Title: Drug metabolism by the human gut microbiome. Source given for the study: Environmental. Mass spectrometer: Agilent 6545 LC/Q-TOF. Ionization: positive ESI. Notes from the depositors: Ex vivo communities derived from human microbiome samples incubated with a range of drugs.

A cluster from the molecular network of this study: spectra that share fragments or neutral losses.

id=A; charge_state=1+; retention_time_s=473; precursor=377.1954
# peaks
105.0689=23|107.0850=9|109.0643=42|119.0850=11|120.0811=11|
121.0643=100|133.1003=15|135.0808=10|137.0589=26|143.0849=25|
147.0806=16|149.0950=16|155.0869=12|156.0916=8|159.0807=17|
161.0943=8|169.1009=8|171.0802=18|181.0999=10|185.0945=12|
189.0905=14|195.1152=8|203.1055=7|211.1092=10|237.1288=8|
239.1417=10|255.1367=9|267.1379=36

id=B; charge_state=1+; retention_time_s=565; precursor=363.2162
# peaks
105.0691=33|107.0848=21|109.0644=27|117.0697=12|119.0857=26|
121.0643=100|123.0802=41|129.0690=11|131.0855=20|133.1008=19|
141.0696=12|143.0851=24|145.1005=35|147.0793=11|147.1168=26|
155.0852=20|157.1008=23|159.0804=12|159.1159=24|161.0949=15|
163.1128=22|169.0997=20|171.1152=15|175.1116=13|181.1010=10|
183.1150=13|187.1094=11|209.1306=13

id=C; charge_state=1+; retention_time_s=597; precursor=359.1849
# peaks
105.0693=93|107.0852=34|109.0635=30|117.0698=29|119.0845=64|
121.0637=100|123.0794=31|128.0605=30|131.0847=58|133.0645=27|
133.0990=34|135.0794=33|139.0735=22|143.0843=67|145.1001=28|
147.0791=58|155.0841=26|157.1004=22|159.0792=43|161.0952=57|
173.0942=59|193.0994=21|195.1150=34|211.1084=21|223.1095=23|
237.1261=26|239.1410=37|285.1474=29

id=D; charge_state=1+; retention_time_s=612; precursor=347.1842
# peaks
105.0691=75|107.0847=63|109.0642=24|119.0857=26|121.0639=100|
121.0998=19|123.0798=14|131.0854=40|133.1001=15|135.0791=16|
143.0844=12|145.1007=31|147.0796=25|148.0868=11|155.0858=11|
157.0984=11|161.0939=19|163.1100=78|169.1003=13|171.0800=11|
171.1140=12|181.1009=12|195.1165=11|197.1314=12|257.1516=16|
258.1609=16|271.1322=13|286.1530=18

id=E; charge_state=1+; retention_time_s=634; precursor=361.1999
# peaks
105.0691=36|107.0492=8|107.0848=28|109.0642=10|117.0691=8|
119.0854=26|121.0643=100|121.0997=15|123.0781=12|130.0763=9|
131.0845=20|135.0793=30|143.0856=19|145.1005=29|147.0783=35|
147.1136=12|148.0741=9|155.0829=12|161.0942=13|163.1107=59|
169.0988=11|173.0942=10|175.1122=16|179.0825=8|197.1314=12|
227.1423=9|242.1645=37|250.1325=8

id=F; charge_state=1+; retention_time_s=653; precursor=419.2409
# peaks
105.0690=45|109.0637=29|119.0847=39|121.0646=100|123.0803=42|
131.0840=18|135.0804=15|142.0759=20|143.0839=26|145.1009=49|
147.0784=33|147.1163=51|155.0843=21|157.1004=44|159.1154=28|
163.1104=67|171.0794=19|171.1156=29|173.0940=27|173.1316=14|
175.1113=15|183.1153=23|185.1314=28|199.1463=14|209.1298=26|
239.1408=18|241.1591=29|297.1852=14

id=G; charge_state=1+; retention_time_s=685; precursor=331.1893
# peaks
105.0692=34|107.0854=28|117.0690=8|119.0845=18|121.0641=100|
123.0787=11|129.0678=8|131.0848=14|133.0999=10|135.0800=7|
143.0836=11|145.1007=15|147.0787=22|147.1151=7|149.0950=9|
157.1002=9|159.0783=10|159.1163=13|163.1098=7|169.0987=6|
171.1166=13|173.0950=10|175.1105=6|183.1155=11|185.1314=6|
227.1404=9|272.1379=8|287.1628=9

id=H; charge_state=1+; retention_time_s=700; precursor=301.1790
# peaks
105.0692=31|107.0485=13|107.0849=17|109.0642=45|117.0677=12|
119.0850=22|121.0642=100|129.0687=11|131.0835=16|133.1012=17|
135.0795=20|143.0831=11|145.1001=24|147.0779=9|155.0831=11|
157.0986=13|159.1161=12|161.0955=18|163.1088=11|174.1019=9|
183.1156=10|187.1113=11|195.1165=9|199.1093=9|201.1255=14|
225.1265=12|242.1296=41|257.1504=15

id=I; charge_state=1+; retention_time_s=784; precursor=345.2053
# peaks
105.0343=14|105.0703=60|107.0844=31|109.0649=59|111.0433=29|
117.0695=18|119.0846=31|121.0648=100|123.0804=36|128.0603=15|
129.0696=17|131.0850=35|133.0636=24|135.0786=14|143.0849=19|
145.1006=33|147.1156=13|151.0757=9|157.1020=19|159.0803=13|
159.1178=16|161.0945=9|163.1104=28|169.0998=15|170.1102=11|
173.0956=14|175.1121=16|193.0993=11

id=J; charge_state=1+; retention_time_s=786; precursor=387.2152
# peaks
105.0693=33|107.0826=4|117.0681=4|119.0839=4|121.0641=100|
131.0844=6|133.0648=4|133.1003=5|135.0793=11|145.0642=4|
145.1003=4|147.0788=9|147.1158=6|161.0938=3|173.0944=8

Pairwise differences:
B = G +CH4O (32.0269)
F = B +C3H4O (56.0247)
B = I +H2O (18.0109)
B = H +C2H6O2 (62.0371)
A = B +O -H2 (13.9792)
B = C +H4 (4.0313)
B = E +H2 (2.0163)
J = B +C2 (23.9990)
D = G +O (15.9948)

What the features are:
B: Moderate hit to Hydrocortisone, CC12CCC(=O)C=C1CCC1C2C(O)CC2(C)C1CCC2(O)C(=O)CO; C21H30O5 as [M+H]+. The formula is firmer than the structure. (Steroids and steroid derivatives)
G: Fragment formulas: 147.0787 C10H11O+, 121.0641 C8H9O+, 107.0854 C8H11+, 105.0692 C8H9+. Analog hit: Corticosterone | CC12CCC(=O)C=C1CCC1C2C(O)CC2(C)C(C(=O)CO)CCC12 | [M+H]+ | delta -16.0313 | -CH4. Ion C20H27O4+, neutral C20H26O4. The formula is firmer than the structure.
F: Assigned ions: 163.1104 C11H15O+, 121.0646 C8H9O+. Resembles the [M+H]+ spectrum of Hydrocortisone (CC12CCC(=O)C=C1CCC1C2C(O)CC2(C)C1CCC2(O)C(=O)CO, m/z 363.2166); the precursor differs by +C3H4O. Formula C24H34O6, [M+H]+. Treat the relationship as a lead only.
I: Assigned ions: 121.0648 C8H9O+, 105.0703 C8H9+. Likely formula C21H28O4 ([M+H]+, ion C21H29O4+). Class: Steroids and steroid derivatives.
H: Likely formula C19H24O3 ([M+H]+, ion C19H25O3+). Class: Steroids and steroid derivatives.
A: Propagated from B (+O -H2): C21H28O6 as [M+H]+. Probably CH2 oxidized to a carbonyl; the site is not known.
C: Likely formula C21H26O5 ([M+H]+, ion C21H27O5+). Class: Steroids and steroid derivatives.
E: Likely formula C21H28O5 ([M+H]+, ion C21H29O5+). Class: Steroids and steroid derivatives.
J: Fragment formulas: 135.0793 C9H11O+, 121.0641 C8H9O+, 105.0693 C8H9+. Likely formula C23H30O5 ([M+H]+, ion C23H31O5+). Class: Steroids and steroid derivatives.
D: Main product ions: 163.1100 C11H15O+, 121.0639 C8H9O+, 107.0847 C8H11+, 105.0691 C8H9+. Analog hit: Cortisone acetate | CC(=O)OCC(=O)C1(O)CCC2C3CC=C4CC(=O)CCC4(C)C3C(=O)CC21C | [M+H]+ | delta -56.0262 | -C3H4O. Ion C20H27O5+, neutral C20H26O5. The scaffold is a hypothesis.
